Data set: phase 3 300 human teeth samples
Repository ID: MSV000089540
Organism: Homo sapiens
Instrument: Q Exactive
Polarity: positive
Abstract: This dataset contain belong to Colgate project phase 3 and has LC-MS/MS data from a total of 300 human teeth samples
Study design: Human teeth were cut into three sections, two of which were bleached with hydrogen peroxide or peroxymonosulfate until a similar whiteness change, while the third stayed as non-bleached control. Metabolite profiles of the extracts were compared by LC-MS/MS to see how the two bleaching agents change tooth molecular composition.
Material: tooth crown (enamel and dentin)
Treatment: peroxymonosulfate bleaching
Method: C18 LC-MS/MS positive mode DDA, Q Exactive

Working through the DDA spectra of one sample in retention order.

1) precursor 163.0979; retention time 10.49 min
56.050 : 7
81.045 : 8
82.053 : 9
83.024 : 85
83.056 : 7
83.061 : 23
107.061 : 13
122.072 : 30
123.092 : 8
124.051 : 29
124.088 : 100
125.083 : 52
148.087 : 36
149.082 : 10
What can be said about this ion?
Ion formula C8H11N4+; adduct and structure open. Estimated probability 0.98.
Assigned peaks: 149.082: C7H9N4+ loss of CH2 | 125.083: C5H9N4+ loss of C3H2 | 124.088: C6H10N3+ loss of C2HN | 122.072: C6H8N3+ loss of C2H3N | 107.061: C6H7N2+ loss of C2H4N2 | 83.061: C4H7N2+ loss of C4H4N2 | 81.045: C4H5N2+ loss of C4H6N2 | 56.050: C3H6N+

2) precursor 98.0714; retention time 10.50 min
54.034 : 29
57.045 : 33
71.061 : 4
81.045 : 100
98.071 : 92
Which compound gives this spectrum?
Ion formula C4H8N3+; adduct and structure open. Estimated probability 1.00.
Assigned peaks: 98.071: precursor | 81.045: C4H5N2+ loss of NH3 | 71.061: C3H7N2+ loss of HCN | 57.045: C2H5N2+ loss of C2H3N | 54.034: C3H4N+ loss of CH4N2

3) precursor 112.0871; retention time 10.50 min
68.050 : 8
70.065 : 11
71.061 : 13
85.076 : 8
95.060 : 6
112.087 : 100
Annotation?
C5H9N3, seen as [M+H]+. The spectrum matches Betazole, NCCc1cc[nH]n1 (MSI level 2).
Assigned peaks: 112.087: precursor | 95.060: C5H7N2+ loss of NH3 | 85.076: C4H9N2+ loss of HCN | 71.061: C3H7N2+ loss of C2H3N | 70.065: C4H8N+ loss of CH2N2 | 68.050: C4H6N+ loss of CH4N2

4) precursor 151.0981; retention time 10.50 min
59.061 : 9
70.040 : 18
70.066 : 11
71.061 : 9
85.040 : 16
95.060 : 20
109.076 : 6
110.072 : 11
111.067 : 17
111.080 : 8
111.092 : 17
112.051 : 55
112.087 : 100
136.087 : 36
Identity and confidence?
Ion formula C7H11N4+; adduct and structure open. Estimated probability 0.98.
Assigned peaks: 112.087: C5H10N3+ loss of C2HN | 111.092: C6H11N2+ loss of CN2 | 111.067: C4H7N4+ loss of C3H4 | 110.072: C5H8N3+ loss of C2H3N | 109.076: C6H9N2+ loss of CH2N2 | 95.060: C5H7N2+ loss of C2H4N2 | 71.061: C3H7N2+ loss of C4H4N2 | 70.066: C4H8N+ loss of C3H3N3 | 59.061: C2H7N2+ loss of C5H4N2

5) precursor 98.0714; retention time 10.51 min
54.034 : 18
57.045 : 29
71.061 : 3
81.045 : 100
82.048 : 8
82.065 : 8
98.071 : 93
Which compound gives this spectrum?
Ion formula C4H8N3+; adduct and structure open. Estimated probability 1.00.
Assigned peaks: 98.071: precursor | 81.045: C4H5N2+ loss of NH3 | 57.045: C2H5N2+ loss of C2H3N | 54.034: C3H4N+ loss of CH4N2

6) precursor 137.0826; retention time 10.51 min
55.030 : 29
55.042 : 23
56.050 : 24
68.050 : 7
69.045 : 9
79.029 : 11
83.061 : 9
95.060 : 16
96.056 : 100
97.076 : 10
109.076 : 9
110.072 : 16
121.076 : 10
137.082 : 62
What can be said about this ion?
Ion formula C6H9N4+; adduct and structure open. Estimated probability 0.99.
Assigned peaks: 137.082: precursor | 110.072: C5H8N3+ loss of HCN | 97.076: C5H9N2+ loss of CN2 | 96.056: C4H6N3+ loss of C2H3N | 95.060: C5H7N2+ loss of CH2N2 | 83.061: C4H7N2+ loss of C2H2N2 | 79.029: C4H3N2+ loss of C2H6N2 | 69.045: C3H5N2+ loss of C3H4N2 | 68.050: C4H6N+ loss of C2H3N3 | 56.050: C3H6N+ loss of C3H3N3 | 55.030: C2H3N2+ loss of C4H6N2

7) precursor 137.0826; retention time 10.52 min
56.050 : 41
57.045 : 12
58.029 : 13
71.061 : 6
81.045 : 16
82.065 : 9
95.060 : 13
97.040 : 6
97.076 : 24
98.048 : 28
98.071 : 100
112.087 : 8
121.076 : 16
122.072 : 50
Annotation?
Ion formula C6H9N4+; adduct and structure open. Estimated probability 0.99.
Assigned peaks: 98.071: C4H8N3+ loss of C2HN | 97.076: C5H9N2+ loss of CN2 | 95.060: C5H7N2+ loss of CH2N2 | 82.065: C5H8N+ loss of CHN3 | 81.045: C4H5N2+ loss of C2H4N2 | 71.061: C3H7N2+ loss of C3H2N2 | 57.045: C2H5N2+ loss of C4H4N2 | 56.050: C3H6N+ loss of C3H3N3

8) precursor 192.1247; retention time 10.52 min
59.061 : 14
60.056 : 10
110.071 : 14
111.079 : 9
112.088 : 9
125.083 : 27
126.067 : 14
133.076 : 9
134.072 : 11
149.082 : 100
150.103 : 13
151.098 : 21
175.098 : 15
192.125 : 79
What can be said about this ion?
Ion formula C9H14N5+; adduct and structure open. Estimated probability 0.98.
Assigned peaks: 192.125: precursor | 175.098: C9H11N4+ loss of NH3 | 151.098: C7H11N4+ loss of C2H3N | 150.103: C8H12N3+ loss of CH2N2 | 149.082: C7H9N4+ loss of C2H5N | 134.072: C7H8N3+ loss of C2H6N2 | 133.076: C8H9N2+ loss of CH5N3 | 125.083: C5H9N4+ loss of C4H5N | 112.088: C5H10N3+ loss of C4H4N2 | 110.071: C5H8N3+ loss of C4H6N2 | 59.061: C2H7N2+

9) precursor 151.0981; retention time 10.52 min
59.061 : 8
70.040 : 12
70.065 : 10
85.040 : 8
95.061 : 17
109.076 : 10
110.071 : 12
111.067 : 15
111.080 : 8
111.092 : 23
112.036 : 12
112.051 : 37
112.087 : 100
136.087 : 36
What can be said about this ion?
Ion formula C7H11N4+; adduct and structure open. Estimated probability 0.98.
Assigned peaks: 112.087: C5H10N3+ loss of C2HN | 111.092: C6H11N2+ loss of CN2 | 111.067: C4H7N4+ loss of C3H4 | 110.071: C5H8N3+ loss of C2H3N | 109.076: C6H9N2+ loss of CH2N2 | 95.061: C5H7N2+ loss of C2H4N2 | 70.065: C4H8N+ loss of C3H3N3 | 59.061: C2H7N2+ loss of C5H4N2

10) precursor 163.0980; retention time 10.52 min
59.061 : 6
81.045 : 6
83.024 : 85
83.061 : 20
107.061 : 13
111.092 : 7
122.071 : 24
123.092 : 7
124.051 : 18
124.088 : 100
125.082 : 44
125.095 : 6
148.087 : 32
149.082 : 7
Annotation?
Ion formula C8H11N4+; adduct and structure open. Estimated probability 0.98.
Assigned peaks: 149.082: C7H9N4+ loss of CH2 | 125.082: C5H9N4+ loss of C3H2 | 124.088: C6H10N3+ loss of C2HN | 122.071: C6H8N3+ loss of C2H3N | 107.061: C6H7N2+ loss of C2H4N2 | 83.061: C4H7N2+ loss of C4H4N2 | 81.045: C4H5N2+ loss of C4H6N2 | 59.061: C2H7N2+

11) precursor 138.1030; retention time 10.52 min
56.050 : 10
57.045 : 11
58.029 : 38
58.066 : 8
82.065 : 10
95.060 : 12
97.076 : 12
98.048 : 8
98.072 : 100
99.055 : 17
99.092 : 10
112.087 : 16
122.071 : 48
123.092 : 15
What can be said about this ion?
Ion formula C7H12N3+; adduct and structure open. Estimated probability 0.99.
Assigned peaks: 122.071: C6H8N3+ loss of CH4 | 112.087: C5H10N3+ loss of C2H2 | 99.092: C5H11N2+ loss of C2HN | 98.072: C4H8N3+ loss of C3H4 | 97.076: C5H9N2+ loss of C2H3N | 95.060: C5H7N2+ loss of C2H5N | 82.065: C5H8N+ loss of C2H4N2 | 58.066: C3H8N+ loss of C4H4N2 | 57.045: C2H5N2+ loss of C5H7N | 56.050: C3H6N+ loss of C4H6N2

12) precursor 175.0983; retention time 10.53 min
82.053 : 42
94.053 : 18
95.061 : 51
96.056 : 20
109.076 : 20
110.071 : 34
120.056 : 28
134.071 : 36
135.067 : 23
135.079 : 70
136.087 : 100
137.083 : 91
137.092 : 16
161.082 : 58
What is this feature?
Ion formula C9H11N4+; adduct and structure open. May be an in-source fragment. Estimated probability 0.94.
Assigned peaks: 161.082: C8H9N4+ loss of CH2 | 137.083: C6H9N4+ loss of C3H2 | 136.087: C7H10N3+ loss of C2HN | 135.079: C7H9N3+• | 135.067: C6H7N4+ loss of C3H4 | 134.071: C7H8N3+ loss of C2H3N | 120.056: C6H6N3+ loss of C3H5N | 110.071: C5H8N3+ loss of C4H3N | 109.076: C6H9N2+ loss of C3H2N2 | 96.056: C4H6N3+ loss of C5H5N | 95.061: C5H7N2+ loss of C4H4N2 | 94.053: C5H6N2+•
